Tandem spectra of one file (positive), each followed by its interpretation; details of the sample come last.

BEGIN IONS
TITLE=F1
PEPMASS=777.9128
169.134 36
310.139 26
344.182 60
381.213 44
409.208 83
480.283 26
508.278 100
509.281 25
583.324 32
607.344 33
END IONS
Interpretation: Unknown. Eluted at 3.7 min.

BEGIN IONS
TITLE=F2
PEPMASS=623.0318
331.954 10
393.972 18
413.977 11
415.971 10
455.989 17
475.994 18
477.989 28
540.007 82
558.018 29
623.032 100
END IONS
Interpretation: Not annotated. Eluted at 3.8 min.

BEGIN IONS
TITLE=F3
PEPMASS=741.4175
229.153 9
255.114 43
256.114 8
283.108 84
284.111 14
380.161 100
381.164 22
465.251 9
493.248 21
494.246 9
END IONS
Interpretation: No confident match or formula. Eluted at 4.0 min.

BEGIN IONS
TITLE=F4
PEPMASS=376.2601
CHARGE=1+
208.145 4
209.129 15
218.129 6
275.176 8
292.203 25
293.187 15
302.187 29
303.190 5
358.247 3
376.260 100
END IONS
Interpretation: Composition C21H34N3O3+; not identified further. Class: Benzene and substituted derivatives. Eluted at 4.5 min.

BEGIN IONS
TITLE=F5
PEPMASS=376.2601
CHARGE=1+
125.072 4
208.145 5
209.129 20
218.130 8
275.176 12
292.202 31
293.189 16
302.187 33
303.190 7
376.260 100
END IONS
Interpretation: Composition C21H34N3O3+; not identified further. Eluted at 4.5 min.

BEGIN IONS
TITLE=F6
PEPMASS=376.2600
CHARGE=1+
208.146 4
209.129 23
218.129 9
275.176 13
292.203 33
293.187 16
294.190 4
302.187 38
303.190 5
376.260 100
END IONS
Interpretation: Composition C21H34N3O3+; not identified further. Class: Benzene and substituted derivatives. Eluted at 4.6 min.

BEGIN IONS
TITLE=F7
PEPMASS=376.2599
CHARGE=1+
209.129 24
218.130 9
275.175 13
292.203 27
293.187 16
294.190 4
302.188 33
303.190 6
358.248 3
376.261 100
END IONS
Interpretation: Composition C21H34N3O3+; not identified further. Eluted at 4.6 min.

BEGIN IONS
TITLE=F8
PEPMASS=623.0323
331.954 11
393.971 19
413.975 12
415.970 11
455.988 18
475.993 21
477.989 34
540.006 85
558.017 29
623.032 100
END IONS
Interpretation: Unassigned. Eluted at 4.9 min.

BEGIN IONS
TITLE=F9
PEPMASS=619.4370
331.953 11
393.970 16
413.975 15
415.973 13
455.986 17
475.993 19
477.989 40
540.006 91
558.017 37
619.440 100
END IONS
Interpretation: Not annotated. Eluted at 5.8 min.

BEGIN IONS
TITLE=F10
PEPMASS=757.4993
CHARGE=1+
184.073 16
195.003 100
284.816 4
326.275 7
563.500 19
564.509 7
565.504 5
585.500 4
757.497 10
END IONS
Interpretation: C39H75NaO10P+; most likely C39H75O10P as [M+Na]+. No structure assigned. Eluted at 6.6 min.

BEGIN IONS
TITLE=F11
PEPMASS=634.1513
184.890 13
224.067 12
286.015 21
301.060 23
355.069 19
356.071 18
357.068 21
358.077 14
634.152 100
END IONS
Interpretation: No confident match or formula. Eluted at 6.7 min.

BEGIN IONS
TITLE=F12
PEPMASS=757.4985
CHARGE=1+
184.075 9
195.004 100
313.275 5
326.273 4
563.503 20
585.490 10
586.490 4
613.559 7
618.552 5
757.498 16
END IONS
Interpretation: Assigned ions: 313.275 C19H37O3+, 195.004 C3H9NaO6P+. C39H75NaO10P+; most likely C39H75O10P as [M+Na]+. No structure assigned. Eluted at 6.7 min.

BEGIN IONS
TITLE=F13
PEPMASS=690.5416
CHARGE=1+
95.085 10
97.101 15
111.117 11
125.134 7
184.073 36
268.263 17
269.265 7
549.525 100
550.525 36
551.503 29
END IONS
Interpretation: Composition C38H77NO7P+; not identified further. Class: Glycerophospholipids. Eluted at 6.7 min.

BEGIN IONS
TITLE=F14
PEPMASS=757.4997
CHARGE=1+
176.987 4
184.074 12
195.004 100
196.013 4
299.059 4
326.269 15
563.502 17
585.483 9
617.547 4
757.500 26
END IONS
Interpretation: C39H75NaO10P+; most likely C39H75O10P as [M+Na]+. No structure assigned. Eluted at 6.7 min.

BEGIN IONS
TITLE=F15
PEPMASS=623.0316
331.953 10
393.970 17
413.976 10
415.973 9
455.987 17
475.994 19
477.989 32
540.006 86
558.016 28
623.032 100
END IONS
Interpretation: Unassigned. Eluted at 6.8 min.

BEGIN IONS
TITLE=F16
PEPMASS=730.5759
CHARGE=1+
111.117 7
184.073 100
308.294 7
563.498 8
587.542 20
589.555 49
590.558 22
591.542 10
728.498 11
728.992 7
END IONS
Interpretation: Fragments: 589.555 C39H73O3+, 587.542 C39H71O3+, 184.073 C5H15NO4P+, 111.117 C8H15+. Composition C41H81NO7P+; not identified further. Eluted at 6.8 min.

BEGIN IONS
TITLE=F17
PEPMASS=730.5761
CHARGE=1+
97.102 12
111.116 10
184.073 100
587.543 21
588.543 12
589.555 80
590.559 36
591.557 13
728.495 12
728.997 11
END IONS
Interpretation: Peaks explained: 589.555 C39H73O3+, 587.543 C39H71O3+, 184.073 C5H15NO4P+, 97.102 C7H13+. Composition C41H81NO7P+; not identified further. Eluted at 6.9 min.

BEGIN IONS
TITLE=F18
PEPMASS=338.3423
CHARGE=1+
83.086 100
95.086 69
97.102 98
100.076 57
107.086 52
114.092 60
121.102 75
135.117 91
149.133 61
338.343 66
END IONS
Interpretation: Composition C22H44NO+; not identified further. Eluted at 6.9 min.

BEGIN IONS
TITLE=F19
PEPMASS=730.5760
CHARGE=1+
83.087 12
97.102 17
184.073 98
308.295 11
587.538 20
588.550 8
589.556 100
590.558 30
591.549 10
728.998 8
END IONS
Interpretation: Peaks explained: 589.556 C39H73O3+, 184.073 C5H15NO4P+. Composition C41H81NO7P+; not identified further. Eluted at 6.9 min.

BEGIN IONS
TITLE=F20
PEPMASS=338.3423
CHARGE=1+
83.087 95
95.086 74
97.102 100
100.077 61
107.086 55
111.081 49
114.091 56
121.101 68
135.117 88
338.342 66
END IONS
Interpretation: Main product ions: 135.117 C10H15+, 97.102 C7H13+, 83.087 C6H11+. Composition C22H44NO+; not identified further. Eluted at 6.9 min.

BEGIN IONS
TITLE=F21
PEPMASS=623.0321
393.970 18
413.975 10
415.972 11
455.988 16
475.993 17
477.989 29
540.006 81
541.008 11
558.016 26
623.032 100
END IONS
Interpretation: Not annotated. Eluted at 6.9 min.

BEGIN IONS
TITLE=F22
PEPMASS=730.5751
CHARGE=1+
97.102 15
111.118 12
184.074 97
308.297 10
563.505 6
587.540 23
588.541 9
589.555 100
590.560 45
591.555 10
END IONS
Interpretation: Fragment formulas: 589.555 C39H73O3+, 587.540 C39H71O3+, 184.074 C5H15NO4P+, 97.102 C7H13+. Composition C41H81NO7P+; not identified further. Class: Glycerophospholipids. Eluted at 6.9 min.

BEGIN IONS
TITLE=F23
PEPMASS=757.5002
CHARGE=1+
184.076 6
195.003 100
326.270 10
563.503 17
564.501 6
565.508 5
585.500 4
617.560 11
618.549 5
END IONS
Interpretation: C39H75NaO10P+; most likely C39H75O10P as [M+Na]+. No structure assigned. Eluted at 7.0 min.

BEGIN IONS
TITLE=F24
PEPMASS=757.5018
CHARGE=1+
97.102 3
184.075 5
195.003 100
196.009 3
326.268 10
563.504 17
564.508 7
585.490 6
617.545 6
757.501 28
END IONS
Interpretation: C39H75NaO10P+; most likely C39H75O10P as [M+Na]+. No structure assigned. Class: Glycerophospholipids. Eluted at 7.0 min.

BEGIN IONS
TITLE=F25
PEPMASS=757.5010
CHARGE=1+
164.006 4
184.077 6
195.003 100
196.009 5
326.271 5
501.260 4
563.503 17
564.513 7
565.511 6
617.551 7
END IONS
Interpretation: C39H75NaO10P+; most likely C39H75O10P as [M+Na]+. No structure assigned. Class: Glycerophospholipids. Eluted at 7.0 min.

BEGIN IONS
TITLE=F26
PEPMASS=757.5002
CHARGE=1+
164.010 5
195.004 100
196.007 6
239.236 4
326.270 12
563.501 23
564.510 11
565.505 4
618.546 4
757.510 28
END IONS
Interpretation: C39H75NaO10P+; most likely C39H75O10P as [M+Na]+. No structure assigned. Eluted at 7.0 min.

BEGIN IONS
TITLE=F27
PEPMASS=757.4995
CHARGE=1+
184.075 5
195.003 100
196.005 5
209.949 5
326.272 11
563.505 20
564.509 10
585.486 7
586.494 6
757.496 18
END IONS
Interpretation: Main product ions: 585.486 C36H66NaO4+, 195.003 C3H9NaO6P+. C39H75NaO10P+; most likely C39H75O10P as [M+Na]+. No structure assigned. Eluted at 7.1 min.

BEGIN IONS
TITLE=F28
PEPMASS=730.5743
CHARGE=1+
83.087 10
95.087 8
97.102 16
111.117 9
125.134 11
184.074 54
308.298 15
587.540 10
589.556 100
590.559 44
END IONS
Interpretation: Composition C41H81NO7P+; not identified further. Class: Glycerophospholipids. Eluted at 7.1 min.

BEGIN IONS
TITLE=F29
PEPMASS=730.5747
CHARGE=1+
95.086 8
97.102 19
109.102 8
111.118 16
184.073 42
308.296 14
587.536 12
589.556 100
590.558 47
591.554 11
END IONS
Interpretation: Composition C41H81NO7P+; not identified further. Eluted at 7.1 min.

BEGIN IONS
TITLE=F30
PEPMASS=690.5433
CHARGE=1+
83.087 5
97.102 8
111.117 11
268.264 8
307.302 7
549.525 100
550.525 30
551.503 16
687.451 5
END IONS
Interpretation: Main product ions: 551.503 C35H67O4+, 549.525 C36H69O3+, 111.117 C8H15+, 97.102 C7H13+. Composition C38H77NO7P+; not identified further. Eluted at 7.3 min.

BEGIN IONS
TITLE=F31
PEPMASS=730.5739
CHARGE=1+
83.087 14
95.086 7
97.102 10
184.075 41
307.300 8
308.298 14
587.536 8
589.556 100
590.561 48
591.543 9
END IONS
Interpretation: Assigned ions: 589.556 C39H73O3+, 184.075 C5H15NO4P+, 97.102 C7H13+. Composition C41H81NO7P+; not identified further. Eluted at 7.3 min.

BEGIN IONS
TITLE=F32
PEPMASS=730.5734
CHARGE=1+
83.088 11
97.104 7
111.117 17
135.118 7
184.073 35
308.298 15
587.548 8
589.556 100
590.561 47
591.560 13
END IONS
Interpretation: Composition C41H81NO7P+; not identified further. Eluted at 7.4 min.

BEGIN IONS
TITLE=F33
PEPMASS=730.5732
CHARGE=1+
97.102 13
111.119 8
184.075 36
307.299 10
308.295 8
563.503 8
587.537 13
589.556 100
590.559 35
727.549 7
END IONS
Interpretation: Composition C41H81NO7P+; not identified further. Eluted at 7.4 min.

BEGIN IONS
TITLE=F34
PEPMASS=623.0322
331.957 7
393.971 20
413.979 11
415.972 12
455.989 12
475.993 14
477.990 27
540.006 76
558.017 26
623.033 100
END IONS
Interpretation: Unassigned. Eluted at 7.5 min.

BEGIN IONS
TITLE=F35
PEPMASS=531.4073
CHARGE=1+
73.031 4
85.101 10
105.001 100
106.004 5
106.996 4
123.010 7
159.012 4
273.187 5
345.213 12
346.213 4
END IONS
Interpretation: Fragment formulas: 273.187 C18H25O2+, 159.012 C6H7O3S+, 105.001 C3H5O2S+, 85.101 C6H13+. C30H59O5S+; most likely C30H58O5S as [M+H]+. No structure assigned. Eluted at 7.5 min.
Chance of each structure for C30H58O5S [M+H]+: Didodecyl 3,3'-sulphinylbispropionate, CCCCCCCCCCCCOC(=O)CC[S+]([O-])CCC(=O)OCCCCCCCCCCCC: 0.44; CCCCCCCCCCCCOC(=O)CCSCCC(=O)OCCCCCCC(O)CCCCC: 0.04; CCCCCCCCCCCCOC(=O)CCSCC(O)C(=O)OCCCCCCCCCCCC: 0.03; CCCCCCCCCCCCOC(=O)CCSCCC(=O)OCCCCCCCCCCCCO (in silico): 0.03; not listed: 0.46

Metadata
Organism or sample type: Akkermansia muciniphila
MS platform: impact HD
Preparation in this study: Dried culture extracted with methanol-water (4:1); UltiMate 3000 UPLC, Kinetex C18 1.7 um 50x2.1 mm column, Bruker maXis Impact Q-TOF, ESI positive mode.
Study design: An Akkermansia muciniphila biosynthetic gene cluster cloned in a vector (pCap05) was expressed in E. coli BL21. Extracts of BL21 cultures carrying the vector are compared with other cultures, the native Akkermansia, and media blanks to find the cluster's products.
Extract: methanol-water (4:1)
Data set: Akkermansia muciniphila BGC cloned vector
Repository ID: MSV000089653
